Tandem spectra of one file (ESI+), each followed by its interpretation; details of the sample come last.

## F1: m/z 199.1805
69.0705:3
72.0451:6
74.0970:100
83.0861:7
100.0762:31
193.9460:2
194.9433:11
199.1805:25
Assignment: C11H23N2O+; most likely C11H22N2O as [M+H]+. No structure assigned. Class: Organic carbonic acids and derivatives. Elutes at 532 s.
Possible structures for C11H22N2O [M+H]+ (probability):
3-cyclohexyl-1,1-diethylurea, CCN(CC)C(=O)NC1CCCCC1 (20%)
none of these (80%)
Peak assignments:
199.1805: C11H23N2O+ precursor
100.0762: C5H10NO+
83.0861: C6H11+
74.0970: C4H12N+
72.0451: C3H6NO+

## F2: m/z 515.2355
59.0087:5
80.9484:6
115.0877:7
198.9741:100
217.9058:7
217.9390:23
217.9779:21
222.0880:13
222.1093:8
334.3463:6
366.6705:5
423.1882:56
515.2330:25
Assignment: Unassigned. Elutes at 500 s.

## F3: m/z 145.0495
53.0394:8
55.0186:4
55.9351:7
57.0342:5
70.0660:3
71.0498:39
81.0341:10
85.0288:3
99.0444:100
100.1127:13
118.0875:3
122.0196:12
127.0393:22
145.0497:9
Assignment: The ion is C6H9O4+. Elutes at 561 s.
Peak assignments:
145.0497: C6H9O4+ precursor
127.0393: C6H7O3+
99.0444: C5H7O2+
81.0341: C5H5O+
71.0498: C4H7O+
57.0342: C3H5O+
55.0186: C3H3O+
53.0394: C4H5+

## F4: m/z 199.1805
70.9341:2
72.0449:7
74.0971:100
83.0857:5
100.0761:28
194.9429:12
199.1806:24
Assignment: C11H23N2O+; most likely C11H22N2O as [M+H]+. No structure assigned. Class: Organic carbonic acids and derivatives. Elutes at 547 s.
Possible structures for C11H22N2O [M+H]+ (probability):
3-cyclohexyl-1,1-diethylurea, CCN(CC)C(=O)NC1CCCCC1 (20%)
none of these (80%)
Peak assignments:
199.1806: C11H23N2O+ precursor
100.0761: C5H10NO+
83.0857: C6H11+
74.0971: C4H12N+
72.0449: C3H6NO+

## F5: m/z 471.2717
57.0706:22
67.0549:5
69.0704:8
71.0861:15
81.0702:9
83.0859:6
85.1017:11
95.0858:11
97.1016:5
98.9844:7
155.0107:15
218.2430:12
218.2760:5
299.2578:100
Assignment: [M+H]+ of LPG 15:0, C21H43O9P. Elutes at 495 s.
Peak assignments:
299.2578: C18H35O3+
155.0107: C3H8O5P+
98.9844: H4O4P+
97.1016: C7H13+
95.0858: C7H11+
85.1017: C6H13+
83.0859: C6H11+
81.0702: C6H9+
71.0861: C5H11+
69.0704: C5H9+
67.0549: C5H7+
57.0706: C4H9+

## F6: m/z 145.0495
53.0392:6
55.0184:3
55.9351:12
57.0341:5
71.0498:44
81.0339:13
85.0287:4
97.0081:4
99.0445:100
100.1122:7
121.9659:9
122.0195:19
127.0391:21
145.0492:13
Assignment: The ion is C6H9O4+. Elutes at 530 s.
Peak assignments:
145.0492: C6H9O4+ precursor
127.0391: C6H7O3+
99.0445: C5H7O2+
85.0287: C4H5O2+
81.0339: C5H5O+
71.0498: C4H7O+
57.0341: C3H5O+
53.0392: C4H5+

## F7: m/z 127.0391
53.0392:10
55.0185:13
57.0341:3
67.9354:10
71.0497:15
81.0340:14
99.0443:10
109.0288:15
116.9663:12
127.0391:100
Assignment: The ion is C6H7O3+. Elutes at 554 s.
Peak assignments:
127.0391: C6H7O3+ precursor
109.0288: C6H5O2+
99.0443: C5H7O2+
81.0340: C5H5O+
71.0497: C4H7O+
57.0341: C3H5O+
55.0185: C3H3O+
53.0392: C4H5+

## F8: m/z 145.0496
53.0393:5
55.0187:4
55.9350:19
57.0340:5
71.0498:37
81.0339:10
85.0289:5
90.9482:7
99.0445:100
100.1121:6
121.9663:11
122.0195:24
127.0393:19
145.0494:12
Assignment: The ion is C6H9O4+. Elutes at 525 s.
Peak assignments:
145.0494: C6H9O4+ precursor
127.0393: C6H7O3+
99.0445: C5H7O2+
85.0289: C4H5O2+
81.0339: C5H5O+
71.0498: C4H7O+
57.0340: C3H5O+
55.0187: C3H3O+
53.0393: C4H5+

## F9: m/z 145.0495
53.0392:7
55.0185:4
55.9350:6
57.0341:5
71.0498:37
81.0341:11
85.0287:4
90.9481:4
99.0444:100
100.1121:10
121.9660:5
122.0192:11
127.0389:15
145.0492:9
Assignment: The ion is C6H9O4+. Elutes at 546 s.
Peak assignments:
145.0492: C6H9O4+ precursor
127.0389: C6H7O3+
99.0444: C5H7O2+
85.0287: C4H5O2+
81.0341: C5H5O+
71.0498: C4H7O+
57.0341: C3H5O+
55.0185: C3H3O+
53.0392: C4H5+

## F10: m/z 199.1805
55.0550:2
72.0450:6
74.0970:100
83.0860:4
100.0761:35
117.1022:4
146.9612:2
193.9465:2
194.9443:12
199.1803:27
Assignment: C11H23N2O+; most likely C11H22N2O as [M+H]+. No structure assigned. Class: Organic carbonic acids and derivatives. Elutes at 542 s.
Possible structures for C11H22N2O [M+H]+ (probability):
3-cyclohexyl-1,1-diethylurea, CCN(CC)C(=O)NC1CCCCC1 (20%)
none of these (80%)
Peak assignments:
199.1803: C11H23N2O+ precursor
100.0761: C5H10NO+
83.0860: C6H11+
74.0970: C4H12N+
72.0450: C3H6NO+

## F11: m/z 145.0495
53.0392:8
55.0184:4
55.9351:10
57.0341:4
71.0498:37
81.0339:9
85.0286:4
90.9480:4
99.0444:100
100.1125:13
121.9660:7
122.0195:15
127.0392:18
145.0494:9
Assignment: The ion is C6H9O4+. Elutes at 541 s.
Peak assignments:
145.0494: C6H9O4+ precursor
127.0392: C6H7O3+
99.0444: C5H7O2+
85.0286: C4H5O2+
81.0339: C5H5O+
71.0498: C4H7O+
57.0341: C3H5O+
53.0392: C4H5+

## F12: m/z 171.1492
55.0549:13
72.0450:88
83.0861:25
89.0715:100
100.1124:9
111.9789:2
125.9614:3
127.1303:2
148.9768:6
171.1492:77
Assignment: C9H19N2O+; most likely C9H18N2O as [M+H]+. No structure assigned. Elutes at 548 s.
Possible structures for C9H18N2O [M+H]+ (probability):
3-Cyclohexyl-1,1-dimethylurea, CN(C)C(=O)NC1CCCCC1 (28%)
none of these (72%)
Peak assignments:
171.1492: C9H19N2O+ precursor
100.1124: C6H14N+
89.0715: C3H9N2O+
83.0861: C6H11+
72.0450: C3H6NO+
55.0549: C4H7+

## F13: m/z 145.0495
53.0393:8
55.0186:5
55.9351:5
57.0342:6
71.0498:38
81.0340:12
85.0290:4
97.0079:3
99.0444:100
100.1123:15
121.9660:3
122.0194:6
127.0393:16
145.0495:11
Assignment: The ion is C6H9O4+. Possibly formed in the source. Elutes at 567 s.
Peak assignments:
145.0495: C6H9O4+ precursor
127.0393: C6H7O3+
99.0444: C5H7O2+
81.0340: C5H5O+
71.0498: C4H7O+
57.0342: C3H5O+
55.0186: C3H3O+
53.0393: C4H5+

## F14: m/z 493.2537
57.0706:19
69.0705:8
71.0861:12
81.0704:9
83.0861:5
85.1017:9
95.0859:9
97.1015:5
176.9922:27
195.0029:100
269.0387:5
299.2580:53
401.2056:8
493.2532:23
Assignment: [M+Na]+ of LPG 15:0, C21H43O9P. Elutes at 497 s.
Peak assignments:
493.2532: C21H43NaO9P+ precursor
401.2056: C18H35NaO6P+
299.2580: C18H35O3+
195.0029: C3H9NaO6P+
176.9922: C3H7NaO5P+
97.1015: C7H13+
95.0859: C7H11+
85.1017: C6H13+
83.0861: C6H11+
81.0704: C6H9+
71.0861: C5H11+
69.0705: C5H9+
57.0706: C4H9+

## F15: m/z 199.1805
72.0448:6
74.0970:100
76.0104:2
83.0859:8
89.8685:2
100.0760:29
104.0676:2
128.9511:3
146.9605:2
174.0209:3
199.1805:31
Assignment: C11H23N2O+; most likely C11H22N2O as [M+H]+. No structure assigned. Class: Organic carbonic acids and derivatives. Elutes at 499 s.
Possible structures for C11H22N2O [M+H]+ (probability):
3-cyclohexyl-1,1-diethylurea, CCN(CC)C(=O)NC1CCCCC1 (20%)
none of these (80%)
Peak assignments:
199.1805: C11H23N2O+ precursor
100.0760: C5H10NO+
83.0859: C6H11+
74.0970: C4H12N+
72.0448: C3H6NO+

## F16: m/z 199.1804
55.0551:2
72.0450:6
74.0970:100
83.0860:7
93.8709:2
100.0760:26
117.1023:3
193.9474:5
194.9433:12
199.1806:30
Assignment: C11H23N2O+; most likely C11H22N2O as [M+H]+. No structure assigned. Class: Organic carbonic acids and derivatives. Elutes at 558 s.
Possible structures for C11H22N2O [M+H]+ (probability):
3-cyclohexyl-1,1-diethylurea, CCN(CC)C(=O)NC1CCCCC1 (20%)
none of these (80%)
Peak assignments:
199.1806: C11H23N2O+ precursor
100.0760: C5H10NO+
83.0860: C6H11+
74.0970: C4H12N+
72.0450: C3H6NO+

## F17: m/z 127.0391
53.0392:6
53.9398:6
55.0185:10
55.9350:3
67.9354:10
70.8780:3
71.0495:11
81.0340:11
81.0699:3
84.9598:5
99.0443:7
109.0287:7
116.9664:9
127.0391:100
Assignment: The ion is C6H7O3+. Class: Pyrans. Elutes at 523 s.
Peak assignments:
127.0391: C6H7O3+ precursor
109.0287: C6H5O2+
99.0443: C5H7O2+
81.0340: C5H5O+
71.0495: C4H7O+
55.0185: C3H3O+
53.0392: C4H5+

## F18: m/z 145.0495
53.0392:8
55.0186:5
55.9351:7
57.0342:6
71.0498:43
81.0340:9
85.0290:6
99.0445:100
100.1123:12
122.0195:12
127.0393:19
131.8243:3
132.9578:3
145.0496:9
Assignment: The ion is C6H9O4+. Elutes at 556 s.
Peak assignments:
145.0496: C6H9O4+ precursor
127.0393: C6H7O3+
99.0445: C5H7O2+
85.0290: C4H5O2+
81.0340: C5H5O+
71.0498: C4H7O+
57.0342: C3H5O+
55.0186: C3H3O+
53.0392: C4H5+

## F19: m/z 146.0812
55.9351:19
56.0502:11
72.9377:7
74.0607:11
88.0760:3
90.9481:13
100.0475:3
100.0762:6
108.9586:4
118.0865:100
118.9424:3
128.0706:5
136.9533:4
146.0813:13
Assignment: The ion is C6H12NO3+. Elutes at 531 s.
Possible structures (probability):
4-(2-hydroxyethyl)morpholin-2-one, O=C1CN(CCO)CCO1 as [M+H]+ (34%)
Bicine, O=C(O)CN(CCO)CCO as [M+H-H2O]+ (25%)
none of these (41%)
Peak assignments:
146.0813: C6H12NO3+ precursor
128.0706: C6H10NO2+
118.0865: C5H12NO2+
100.0762: C5H10NO+
74.0607: C3H8NO+
56.0502: C3H6N+

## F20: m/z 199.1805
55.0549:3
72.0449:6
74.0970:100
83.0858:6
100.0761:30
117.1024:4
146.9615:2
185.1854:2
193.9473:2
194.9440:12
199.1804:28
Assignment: C11H23N2O+; most likely C11H22N2O as [M+H]+. No structure assigned. Class: Organic carbonic acids and derivatives. Elutes at 537 s.
Possible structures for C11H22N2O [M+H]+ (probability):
3-cyclohexyl-1,1-diethylurea, CCN(CC)C(=O)NC1CCCCC1 (20%)
none of these (80%)
Peak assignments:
199.1804: C11H23N2O+ precursor
100.0761: C5H10NO+
83.0858: C6H11+
74.0970: C4H12N+
72.0449: C3H6NO+

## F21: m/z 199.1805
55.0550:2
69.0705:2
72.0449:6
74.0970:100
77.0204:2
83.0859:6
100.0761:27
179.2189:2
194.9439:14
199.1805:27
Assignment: C11H23N2O+; most likely C11H22N2O as [M+H]+. No structure assigned. Class: Organic carbonic acids and derivatives. Elutes at 553 s.
Possible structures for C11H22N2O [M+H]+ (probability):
3-cyclohexyl-1,1-diethylurea, CCN(CC)C(=O)NC1CCCCC1 (20%)
none of these (80%)
Peak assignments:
199.1805: C11H23N2O+ precursor
100.0761: C5H10NO+
83.0859: C6H11+
74.0970: C4H12N+
72.0449: C3H6NO+

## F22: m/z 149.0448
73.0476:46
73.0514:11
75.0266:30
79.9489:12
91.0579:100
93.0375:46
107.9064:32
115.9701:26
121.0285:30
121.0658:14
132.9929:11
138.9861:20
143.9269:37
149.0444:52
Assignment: Unassigned. Elutes at 527 s.

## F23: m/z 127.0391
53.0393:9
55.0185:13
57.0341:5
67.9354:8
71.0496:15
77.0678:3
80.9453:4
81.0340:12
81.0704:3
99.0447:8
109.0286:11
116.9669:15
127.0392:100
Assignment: The ion is C6H7O3+. Elutes at 549 s.
Peak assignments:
127.0392: C6H7O3+ precursor
109.0286: C6H5O2+
99.0447: C5H7O2+
81.0340: C5H5O+
71.0496: C4H7O+
57.0341: C3H5O+
55.0185: C3H3O+
53.0393: C4H5+

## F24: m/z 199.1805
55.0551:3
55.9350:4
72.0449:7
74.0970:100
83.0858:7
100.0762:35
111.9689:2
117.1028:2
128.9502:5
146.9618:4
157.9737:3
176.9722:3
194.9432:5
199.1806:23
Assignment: C11H23N2O+; most likely C11H22N2O as [M+H]+. No structure assigned. Class: Organic carbonic acids and derivatives. Elutes at 516 s.
Possible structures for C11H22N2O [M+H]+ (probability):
3-cyclohexyl-1,1-diethylurea, CCN(CC)C(=O)NC1CCCCC1 (20%)
none of these (80%)
Peak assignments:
199.1806: C11H23N2O+ precursor
100.0762: C5H10NO+
83.0858: C6H11+
74.0970: C4H12N+
72.0449: C3H6NO+

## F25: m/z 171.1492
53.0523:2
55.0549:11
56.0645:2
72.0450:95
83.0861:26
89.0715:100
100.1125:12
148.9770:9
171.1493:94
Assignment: C9H19N2O+; most likely C9H18N2O as [M+H]+. No structure assigned. Elutes at 554 s.
Possible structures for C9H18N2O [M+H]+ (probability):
3-Cyclohexyl-1,1-dimethylurea, CN(C)C(=O)NC1CCCCC1 (28%)
none of these (72%)
Peak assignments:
171.1493: C9H19N2O+ precursor
100.1125: C6H14N+
89.0715: C3H9N2O+
83.0861: C6H11+
72.0450: C3H6NO+
55.0549: C4H7+

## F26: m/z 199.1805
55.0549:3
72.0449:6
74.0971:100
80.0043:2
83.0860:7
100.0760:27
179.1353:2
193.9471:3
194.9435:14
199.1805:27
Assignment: C11H23N2O+; most likely C11H22N2O as [M+H]+. No structure assigned. Class: Organic carbonic acids and derivatives. Elutes at 563 s.
Possible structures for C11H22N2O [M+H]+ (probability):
3-cyclohexyl-1,1-diethylurea, CCN(CC)C(=O)NC1CCCCC1 (20%)
none of these (80%)
Peak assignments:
199.1805: C11H23N2O+ precursor
100.0760: C5H10NO+
83.0860: C6H11+
74.0971: C4H12N+
72.0449: C3H6NO+

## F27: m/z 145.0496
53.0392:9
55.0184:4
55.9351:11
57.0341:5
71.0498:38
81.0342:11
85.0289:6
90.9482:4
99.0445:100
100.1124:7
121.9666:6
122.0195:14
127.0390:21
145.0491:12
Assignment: The ion is C6H9O4+. Possibly formed in the source. Elutes at 536 s.
Peak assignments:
145.0491: C6H9O4+ precursor
127.0390: C6H7O3+
99.0445: C5H7O2+
85.0289: C4H5O2+
81.0342: C5H5O+
71.0498: C4H7O+
57.0341: C3H5O+
53.0392: C4H5+

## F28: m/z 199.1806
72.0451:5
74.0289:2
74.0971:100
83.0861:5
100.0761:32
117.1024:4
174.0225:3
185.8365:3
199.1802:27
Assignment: C11H23N2O+; most likely C11H22N2O as [M+H]+. No structure assigned. Class: Organic carbonic acids and derivatives. Elutes at 494 s.
Possible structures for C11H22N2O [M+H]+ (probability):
3-cyclohexyl-1,1-diethylurea, CCN(CC)C(=O)NC1CCCCC1 (20%)
none of these (80%)
Peak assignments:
199.1802: C11H23N2O+ precursor
100.0761: C5H10NO+
83.0861: C6H11+
74.0971: C4H12N+
72.0451: C3H6NO+

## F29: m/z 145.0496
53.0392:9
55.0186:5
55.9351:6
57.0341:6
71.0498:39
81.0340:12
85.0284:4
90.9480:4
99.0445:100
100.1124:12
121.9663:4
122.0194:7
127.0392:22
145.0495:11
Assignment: The ion is C6H9O4+. Possibly formed in the source. Elutes at 551 s.
Peak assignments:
145.0495: C6H9O4+ precursor
127.0392: C6H7O3+
99.0445: C5H7O2+
85.0284: C4H5O2+
81.0340: C5H5O+
71.0498: C4H7O+
57.0341: C3H5O+
55.0186: C3H3O+
53.0392: C4H5+

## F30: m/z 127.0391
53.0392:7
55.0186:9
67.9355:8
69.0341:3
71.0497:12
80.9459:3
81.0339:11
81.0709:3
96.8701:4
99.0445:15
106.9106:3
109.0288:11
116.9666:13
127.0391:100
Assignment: The ion is C6H7O3+. Elutes at 538 s.
Peak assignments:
127.0391: C6H7O3+ precursor
109.0288: C6H5O2+
99.0445: C5H7O2+
81.0339: C5H5O+
71.0497: C4H7O+
69.0341: C4H5O+
55.0186: C3H3O+
53.0392: C4H5+

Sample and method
Organisms in the study include: Botrytis cinerea, Bacillus subtilis
Acquired on: Q Exactive HF
Preparation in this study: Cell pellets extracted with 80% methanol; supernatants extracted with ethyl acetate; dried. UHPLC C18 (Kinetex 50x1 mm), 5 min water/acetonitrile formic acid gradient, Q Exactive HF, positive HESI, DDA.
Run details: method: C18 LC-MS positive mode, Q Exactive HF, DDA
Project: Botrytis-Bacillus - Interaction
MassIVE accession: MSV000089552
